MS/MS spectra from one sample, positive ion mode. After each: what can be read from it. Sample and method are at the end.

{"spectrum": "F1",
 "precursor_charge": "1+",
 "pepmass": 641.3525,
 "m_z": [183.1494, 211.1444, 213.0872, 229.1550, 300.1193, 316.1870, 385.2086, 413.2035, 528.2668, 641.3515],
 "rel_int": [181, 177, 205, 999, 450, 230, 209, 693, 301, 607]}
C29H49N6O10+; most likely C29H48N6O10 as [M+H]+. No structure assigned. Retention 2.8 min.
Assigned peaks: 641.3515 = C29H49N6O10+ (precursor) | 528.2668 = C23H38N5O9+ (loss of C6H11NO) | 413.2035 = C18H29N4O7+ | 316.1870 = C14H26N3O5+ | 300.1193 = C12H18N3O6+ | 229.1550 = C11H21N2O3+ | 211.1444 = C11H19N2O2+ | 183.1494 = C10H19N2O+

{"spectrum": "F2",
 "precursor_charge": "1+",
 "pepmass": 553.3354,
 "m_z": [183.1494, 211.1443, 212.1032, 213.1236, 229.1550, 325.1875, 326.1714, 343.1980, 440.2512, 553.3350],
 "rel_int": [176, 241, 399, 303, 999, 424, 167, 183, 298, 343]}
C26H45N6O7+; most likely C26H44N6O7 as [M+H]+. No structure assigned. Retention 2.8 min.
Assigned peaks: 553.3350 = C26H45N6O7+ (precursor) | 440.2512 = C20H34N5O6+ (loss of C6H11NO) | 343.1980 = C15H27N4O5+ | 326.1714 = C15H24N3O5+ | 325.1875 = C15H25N4O4+ | 229.1550 = C11H21N2O3+ | 213.1236 = C10H17N2O3+ | 212.1032 = C9H14N3O3+ | 211.1443 = C11H19N2O2+ | 183.1494 = C10H19N2O+

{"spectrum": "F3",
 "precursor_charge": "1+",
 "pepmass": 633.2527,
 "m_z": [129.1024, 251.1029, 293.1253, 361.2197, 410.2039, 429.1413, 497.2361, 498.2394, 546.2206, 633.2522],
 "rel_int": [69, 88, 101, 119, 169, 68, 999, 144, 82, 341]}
C28H37N6O11+; most likely C28H36N6O11 as [M+H]+. No structure assigned. Class: Carboxylic acids and derivatives. Retention 3.0 min.
Assigned peaks: 633.2522 = C28H37N6O11+ (precursor) | 546.2206 = C25H32N5O9+ (loss of C3H5NO2) | 361.2197 = C14H29N6O5+ | 293.1253 = C13H17N4O4+ | 129.1024 = C6H13N2O+

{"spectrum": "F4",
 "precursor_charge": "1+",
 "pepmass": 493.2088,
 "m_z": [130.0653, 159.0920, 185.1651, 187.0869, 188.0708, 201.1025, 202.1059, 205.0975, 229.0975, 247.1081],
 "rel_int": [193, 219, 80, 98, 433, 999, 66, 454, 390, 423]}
Ion formula C26H29N4O6+; adduct and structure open. Retention 3.0 min.
Assigned peaks: 247.1081 = C13H15N2O3+ | 229.0975 = C13H13N2O2+ | 205.0975 = C11H13N2O2+ | 201.1025 = C12H13N2O+ | 188.0708 = C11H10NO2+ | 187.0869 = C11H11N2O+ | 185.1651 = C10H21N2O+ | 159.0920 = C10H11N2+ | 130.0653 = C9H8N+

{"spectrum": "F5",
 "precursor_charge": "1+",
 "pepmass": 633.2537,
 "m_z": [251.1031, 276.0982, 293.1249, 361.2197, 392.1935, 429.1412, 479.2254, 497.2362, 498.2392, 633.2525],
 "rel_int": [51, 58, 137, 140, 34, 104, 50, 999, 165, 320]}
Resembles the [M+H]+ spectrum of Mirubactin (N=C(N)NCCCC(NC(=O)c1cccc(O)c1O)C(=O)NC(CCCN(C=O)OC(=O)c1cccc(O)c1O)C(=O)O, m/z 605.2202); the precursor differs by +C2H4. Formula C28H36N6O11, [M+H]+. The formula is firmer than the structure. Retention 3.0 min.
Assigned peaks: 633.2525 = C28H37N6O11+ (precursor) | 361.2197 = C14H29N6O5+ | 293.1249 = C13H17N4O4+ | 276.0982 = C13H14N3O4+

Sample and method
Organism: Streptomyces sp.
Acquired on: Q Exactive
Method: C18 reversed phase, positive mode DDA, Q Exactive
Time: 14 days
Extract: methanol
Medium: ISP-2 agar
Material: culture extract
Study: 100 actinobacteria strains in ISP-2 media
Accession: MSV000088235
